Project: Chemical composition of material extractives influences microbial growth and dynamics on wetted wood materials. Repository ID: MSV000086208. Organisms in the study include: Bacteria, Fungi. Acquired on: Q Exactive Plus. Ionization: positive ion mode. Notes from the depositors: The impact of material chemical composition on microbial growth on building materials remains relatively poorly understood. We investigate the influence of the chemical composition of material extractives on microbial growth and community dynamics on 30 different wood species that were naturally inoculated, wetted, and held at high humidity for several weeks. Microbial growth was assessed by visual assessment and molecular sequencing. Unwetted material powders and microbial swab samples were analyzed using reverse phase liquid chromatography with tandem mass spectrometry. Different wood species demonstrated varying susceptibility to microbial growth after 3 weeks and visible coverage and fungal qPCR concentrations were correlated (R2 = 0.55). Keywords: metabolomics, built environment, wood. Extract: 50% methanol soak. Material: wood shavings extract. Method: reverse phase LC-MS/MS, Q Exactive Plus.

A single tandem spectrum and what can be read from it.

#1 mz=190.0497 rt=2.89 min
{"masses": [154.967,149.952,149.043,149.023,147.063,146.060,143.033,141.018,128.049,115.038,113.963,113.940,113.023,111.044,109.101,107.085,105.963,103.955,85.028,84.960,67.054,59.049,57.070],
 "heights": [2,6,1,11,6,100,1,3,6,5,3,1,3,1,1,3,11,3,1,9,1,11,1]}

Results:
1 (190.0497): Likely formula C10H7NO3 ([M+H]+, ion C10H8NO3+).
Assigned peaks: 149.023 C8H5O3+ loss of C2H3N | 146.060 C9H8NO+ loss of CO2 | 128.049 C9H6N+ loss of CH2O3
